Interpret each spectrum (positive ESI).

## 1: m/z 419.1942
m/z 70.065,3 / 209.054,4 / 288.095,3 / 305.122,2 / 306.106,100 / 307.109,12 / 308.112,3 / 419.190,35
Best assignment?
Ion C18H28N4NaO6+, likely [M+Na]+ of C18H28N4O6; structure open. Class: Polypeptides. (p = 0.97). Eluted at 13.8 min.
Structure candidates for C18H28N4O6 [M+Na]+, most likely first: 0.10 CCC(C)C(NC(=O)C1CCCN1C(=O)CNC(=O)C1CCC(=O)N1)C(=O)O (in silico) | 0.04 CC(C)CC(NC(=O)C1CCCN1C(=O)CNC(=O)C1CCC(=O)N1)C(=O)O (in silico) | 0.86 other

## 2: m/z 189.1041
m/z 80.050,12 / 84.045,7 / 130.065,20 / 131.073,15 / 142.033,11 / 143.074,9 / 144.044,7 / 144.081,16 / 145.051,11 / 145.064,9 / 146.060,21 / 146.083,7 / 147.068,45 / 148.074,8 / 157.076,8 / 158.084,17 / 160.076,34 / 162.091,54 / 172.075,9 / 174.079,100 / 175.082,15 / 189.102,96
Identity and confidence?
Composition C11H13N2O+; not identified further. (p = 1.00). Eluted at 12.7 min.

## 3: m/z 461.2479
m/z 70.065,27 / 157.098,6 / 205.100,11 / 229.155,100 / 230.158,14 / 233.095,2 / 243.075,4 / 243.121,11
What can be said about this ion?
Composition C20H37N4O6S+; not identified further. Class: Carboxylic acids and derivatives. (p = 1.00). Eluted at 14.6 min.

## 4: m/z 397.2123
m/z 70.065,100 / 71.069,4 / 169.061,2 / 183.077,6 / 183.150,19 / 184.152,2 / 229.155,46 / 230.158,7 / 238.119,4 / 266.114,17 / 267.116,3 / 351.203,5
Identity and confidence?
Ion C18H29N4O6+, likely [M+H]+ of C18H28N4O6; structure open. Class: Polypeptides. (p = 0.91). Eluted at 13.8 min.
Structure candidates for C18H28N4O6 [M+H]+, most likely first: 0.11 CCC(C)C(NC(=O)C1CCCN1C(=O)CNC(=O)C1CCC(=O)N1)C(=O)O (in silico) | 0.03 CC(C)CC(NC(=O)C1CCCN1C(=O)CNC(=O)C1CCC(=O)N1)C(=O)O (in silico) | 0.86 other

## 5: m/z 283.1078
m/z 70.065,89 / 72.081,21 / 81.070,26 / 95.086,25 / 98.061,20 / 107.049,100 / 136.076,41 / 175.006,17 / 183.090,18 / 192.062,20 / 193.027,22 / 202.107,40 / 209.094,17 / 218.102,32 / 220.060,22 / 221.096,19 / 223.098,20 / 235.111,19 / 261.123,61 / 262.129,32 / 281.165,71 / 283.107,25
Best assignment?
[M+Na]+ of C14H16N2O3: cyclo(tyrosyl-prolyl), O=C1NC(Cc2ccc(O)cc2)C(=O)N2CCCC12, or an isomer much like it. Class: Carboxylic acids and derivatives. This ion alone may not settle the call. (p = 0.92). Eluted at 12.9 min.

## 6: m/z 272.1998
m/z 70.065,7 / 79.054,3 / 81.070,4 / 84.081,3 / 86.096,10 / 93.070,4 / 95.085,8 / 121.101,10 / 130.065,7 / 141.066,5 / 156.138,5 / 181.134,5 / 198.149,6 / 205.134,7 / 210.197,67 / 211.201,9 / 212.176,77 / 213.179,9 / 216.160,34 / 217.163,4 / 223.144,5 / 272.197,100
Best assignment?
Peaks explained: 216.160 C11H22NO3+, 212.176 C11H22N3O+, 210.197 C12H24N3+, 121.101 C9H13+. Ion C13H26N3O3+, likely [M+H]+ of C13H25N3O3; structure open. (p = 0.78). Eluted at 13.7 min.

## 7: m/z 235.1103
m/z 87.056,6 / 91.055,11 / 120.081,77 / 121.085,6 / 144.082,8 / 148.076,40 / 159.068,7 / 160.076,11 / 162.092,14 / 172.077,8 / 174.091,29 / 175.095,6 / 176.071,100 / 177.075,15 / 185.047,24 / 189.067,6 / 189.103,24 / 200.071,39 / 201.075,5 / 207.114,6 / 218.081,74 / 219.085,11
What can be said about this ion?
Ion C12H15N2O3+, likely [M+H]+ of C12H14N2O3; structure open. (p = 0.97). Eluted at 12.5 min.

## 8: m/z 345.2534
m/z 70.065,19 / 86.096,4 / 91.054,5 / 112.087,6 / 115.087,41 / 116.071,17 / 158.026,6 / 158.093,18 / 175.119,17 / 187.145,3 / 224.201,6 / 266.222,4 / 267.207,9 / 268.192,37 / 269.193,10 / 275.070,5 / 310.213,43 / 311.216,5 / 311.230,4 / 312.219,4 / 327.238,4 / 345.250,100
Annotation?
Fragment formulas: 310.213 C16H28N3O3+, 268.192 C15H26NO3+, 115.087 C5H11N2O+. Composition C16H33N4O4+; not identified further. Class: Carboxylic acids and derivatives. (p = 1.00). Eluted at 14.7 min.

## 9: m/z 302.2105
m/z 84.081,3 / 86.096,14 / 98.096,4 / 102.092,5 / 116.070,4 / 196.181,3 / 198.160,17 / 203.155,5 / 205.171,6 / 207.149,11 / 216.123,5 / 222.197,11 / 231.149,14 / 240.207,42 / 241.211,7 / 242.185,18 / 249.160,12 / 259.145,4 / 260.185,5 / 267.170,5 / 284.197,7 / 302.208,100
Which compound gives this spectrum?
Ion C14H28N3O4+, likely [M+H]+ of C14H27N3O4; structure open. (p = 0.98). Eluted at 12.6 min.

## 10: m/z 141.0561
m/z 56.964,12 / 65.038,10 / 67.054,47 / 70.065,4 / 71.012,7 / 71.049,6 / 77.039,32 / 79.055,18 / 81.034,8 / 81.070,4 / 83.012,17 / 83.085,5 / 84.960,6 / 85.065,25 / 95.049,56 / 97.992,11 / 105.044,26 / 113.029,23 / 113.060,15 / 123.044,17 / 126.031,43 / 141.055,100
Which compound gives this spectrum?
Fragment formulas: 95.049 C6H7O+, 85.065 C5H9O+, 77.039 C6H5+, 67.054 C5H7+. Ion C7H9O3+, likely [M+H]+ of C7H8O3; structure open. (p = 0.78). Eluted at 14.6 min.

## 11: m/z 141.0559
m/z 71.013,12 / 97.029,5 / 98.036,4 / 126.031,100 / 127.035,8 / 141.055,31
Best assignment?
Fragment formulas: 97.029 C5H5O2+, 71.013 C3H3O2+. Ion C7H9O3+, likely [M+H]+ of C7H8O3; structure open. Class: Pyrans. (p = 0.99). Eluted at 13.2 min.
Structure candidates for C7H8O3 [M+H]+, most likely first: 0.47 Ethyl maltol, CCc1occc(=O)c1O | 0.14 3-Methoxy-2-methyl-4H-pyran-4-one, COc1c(C)occc1=O | 0.10 3-ethyl-5-hydroxypyran-4-one, CCc1cocc(O)c1=O | 0.29 other

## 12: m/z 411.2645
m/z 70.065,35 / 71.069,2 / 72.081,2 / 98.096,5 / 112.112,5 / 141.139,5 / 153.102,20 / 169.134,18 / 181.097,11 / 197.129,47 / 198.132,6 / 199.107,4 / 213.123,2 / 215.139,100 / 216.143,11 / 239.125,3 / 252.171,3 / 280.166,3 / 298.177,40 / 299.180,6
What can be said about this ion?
Main product ions: 298.177 C14H24N3O4+, 215.139 C10H19N2O3+, 197.129 C10H17N2O2+, 70.065 C4H8N+. Ion C20H35N4O5+, likely [M+H]+ of C20H34N4O5; structure open. Class: Polypeptides. (p = 0.97). Eluted at 13.6 min.

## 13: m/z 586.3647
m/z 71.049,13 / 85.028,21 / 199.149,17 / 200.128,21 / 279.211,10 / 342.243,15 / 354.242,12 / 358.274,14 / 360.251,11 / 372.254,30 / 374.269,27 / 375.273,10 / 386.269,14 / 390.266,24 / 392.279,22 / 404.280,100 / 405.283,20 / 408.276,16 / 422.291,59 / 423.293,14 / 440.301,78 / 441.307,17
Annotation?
Ion C30H52NO10+, likely [M+H]+ of C30H51NO10; structure open. (p = 0.95). Eluted at 13.7 min.

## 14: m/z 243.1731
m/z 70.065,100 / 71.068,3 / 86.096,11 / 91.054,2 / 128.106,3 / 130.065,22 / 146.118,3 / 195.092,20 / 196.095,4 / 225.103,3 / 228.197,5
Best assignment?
Ion C12H23N2O3+, likely [M+H]+ of C12H22N2O3; structure open. Class: Carboxylic acids and derivatives. (p = 0.92). Eluted at 14.0 min.

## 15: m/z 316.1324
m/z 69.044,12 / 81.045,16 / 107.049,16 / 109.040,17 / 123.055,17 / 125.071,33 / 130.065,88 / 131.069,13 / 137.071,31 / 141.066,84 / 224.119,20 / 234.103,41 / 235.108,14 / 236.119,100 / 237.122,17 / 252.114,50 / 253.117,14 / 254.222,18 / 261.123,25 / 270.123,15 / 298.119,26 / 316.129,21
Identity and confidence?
Peaks explained: 236.119 C15H14N3+, 130.065 C9H8N+. Ion C16H18N3O4+, likely [M+H]+ of C16H17N3O4; structure open. (p = 0.89). Eluted at 12.9 min.

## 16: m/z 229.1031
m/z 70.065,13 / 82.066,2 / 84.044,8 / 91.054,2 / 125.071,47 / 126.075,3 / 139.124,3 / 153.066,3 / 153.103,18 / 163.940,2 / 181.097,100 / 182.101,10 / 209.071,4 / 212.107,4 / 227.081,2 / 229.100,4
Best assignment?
Ion C10H17N2O2S+, likely [M+H]+ of C10H16N2O2S; structure open. (p = 0.97). Eluted at 13.4 min.
Structure candidates for C10H16N2O2S [M+H]+, most likely first: 0.47 cyclo(methionylpropyl), CSCCC1NC(=O)C2CCCN2C1=O | 0.53 other

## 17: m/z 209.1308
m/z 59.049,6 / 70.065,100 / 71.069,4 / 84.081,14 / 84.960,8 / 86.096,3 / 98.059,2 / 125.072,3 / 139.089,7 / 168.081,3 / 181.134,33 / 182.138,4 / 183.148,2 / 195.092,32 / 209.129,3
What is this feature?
Assigned ions: 181.134 C10H17N2O+, 70.065 C4H8N+. Composition C11H17N2O2+; not identified further. (p = 0.98). Eluted at 14.1 min.

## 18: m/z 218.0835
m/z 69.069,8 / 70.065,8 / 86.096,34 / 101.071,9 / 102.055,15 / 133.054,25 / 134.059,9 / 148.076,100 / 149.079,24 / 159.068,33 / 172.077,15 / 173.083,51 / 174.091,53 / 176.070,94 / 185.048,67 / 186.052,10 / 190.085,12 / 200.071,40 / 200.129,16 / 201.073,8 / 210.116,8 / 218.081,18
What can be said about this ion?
Fragment formulas: 176.070 C10H10NO2+, 174.091 C11H12NO+, 148.076 C9H10NO+. Composition C12H12NO3+; not identified further. (p = 1.00). Eluted at 12.5 min.

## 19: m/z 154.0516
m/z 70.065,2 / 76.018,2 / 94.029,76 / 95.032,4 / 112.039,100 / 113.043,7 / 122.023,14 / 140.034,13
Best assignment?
Ion C7H8NO3+, likely [M+H]+ of C7H7NO3; structure open. (p = 0.98). Eluted at 13.9 min.

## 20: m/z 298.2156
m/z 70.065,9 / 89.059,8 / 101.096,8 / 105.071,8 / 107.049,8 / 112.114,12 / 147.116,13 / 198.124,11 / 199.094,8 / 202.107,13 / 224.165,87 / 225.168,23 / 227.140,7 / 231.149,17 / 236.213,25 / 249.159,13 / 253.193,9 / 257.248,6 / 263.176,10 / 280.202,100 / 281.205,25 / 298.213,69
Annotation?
Ion C15H28N3O3+; neutral C15H27N3O3, RDBE 4; structure open. Eluted at 14.6 min.

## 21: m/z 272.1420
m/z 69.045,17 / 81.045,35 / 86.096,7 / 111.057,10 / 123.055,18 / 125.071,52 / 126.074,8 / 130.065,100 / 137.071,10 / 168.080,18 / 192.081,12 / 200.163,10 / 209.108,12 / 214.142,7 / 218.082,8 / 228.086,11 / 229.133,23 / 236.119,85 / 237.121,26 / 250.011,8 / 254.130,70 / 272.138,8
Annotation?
Main product ions: 254.130 C15H16N3O+, 236.119 C15H14N3+, 229.133 C14H17N2O+, 130.065 C9H8N+, 125.071 C6H9N2O+, 81.045 C4H5N2+. Ion C15H18N3O2+, likely [M+H]+ of C15H17N3O2; structure open. (p = 0.83). Eluted at 12.8 min.

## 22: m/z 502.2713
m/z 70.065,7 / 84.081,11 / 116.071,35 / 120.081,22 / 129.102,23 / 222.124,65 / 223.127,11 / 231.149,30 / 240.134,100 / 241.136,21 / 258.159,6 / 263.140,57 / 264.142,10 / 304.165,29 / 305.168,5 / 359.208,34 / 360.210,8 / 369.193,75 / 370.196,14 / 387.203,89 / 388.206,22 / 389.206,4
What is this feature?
Ion C25H36N5O6+, likely [M+H]+ of C25H35N5O6; structure open. (p = 0.91). Eluted at 13.1 min.
Structure candidates for C25H35N5O6 [M+H]+, most likely first: 0.20 NCCCCC(NC(=O)C1CCC(=O)N1)C(=O)NC(Cc1ccccc1)C(=O)N1CCCC1C(=O)O (in silico) | 0.80 other

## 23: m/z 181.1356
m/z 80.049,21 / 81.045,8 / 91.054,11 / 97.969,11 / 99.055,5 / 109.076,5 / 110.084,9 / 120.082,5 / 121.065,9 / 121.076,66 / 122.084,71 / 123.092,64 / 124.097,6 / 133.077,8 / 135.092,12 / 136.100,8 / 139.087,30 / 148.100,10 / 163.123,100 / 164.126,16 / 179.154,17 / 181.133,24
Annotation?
Fragments: 163.123 C10H15N2+, 123.092 C7H11N2+, 121.076 C7H9N2+. Composition C10H17N2O+; not identified further. (p = 1.00). Eluted at 14.7 min.

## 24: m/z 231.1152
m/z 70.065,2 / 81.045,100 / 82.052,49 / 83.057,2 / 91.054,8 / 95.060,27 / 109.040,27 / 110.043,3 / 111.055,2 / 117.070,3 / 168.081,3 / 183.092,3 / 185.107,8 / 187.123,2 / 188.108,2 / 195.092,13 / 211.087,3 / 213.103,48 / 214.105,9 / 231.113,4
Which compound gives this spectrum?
Fragments: 213.103 C13H13N2O+, 109.040 C5H5N2O+, 81.045 C4H5N2+. Composition C13H15N2O2+; not identified further. Class: Benzene and substituted derivatives. (p = 1.00). Eluted at 12.9 min.

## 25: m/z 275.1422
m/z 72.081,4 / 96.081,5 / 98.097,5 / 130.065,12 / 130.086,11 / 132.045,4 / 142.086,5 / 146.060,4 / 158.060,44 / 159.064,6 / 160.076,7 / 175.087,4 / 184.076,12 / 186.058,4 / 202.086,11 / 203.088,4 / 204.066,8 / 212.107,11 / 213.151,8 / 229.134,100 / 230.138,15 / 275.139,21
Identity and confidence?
Ion C15H19N2O3+, likely [M+H]+ of C15H18N2O3; structure open. Class: Carboxylic acids and derivatives. (p = 0.83). Eluted at 14.7 min.
Structure candidates for C15H18N2O3 [M+H]+, most likely first: 0.16 CC(C)C1NC(C(=O)O)CC12C(=O)Nc1ccccc12 (in silico) | 0.84 other

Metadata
Organism: Nocardia
Instrument: maXis
Preparation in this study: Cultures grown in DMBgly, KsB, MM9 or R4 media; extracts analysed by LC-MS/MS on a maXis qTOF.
Medium: MM9
Strain: IFM0406
Title: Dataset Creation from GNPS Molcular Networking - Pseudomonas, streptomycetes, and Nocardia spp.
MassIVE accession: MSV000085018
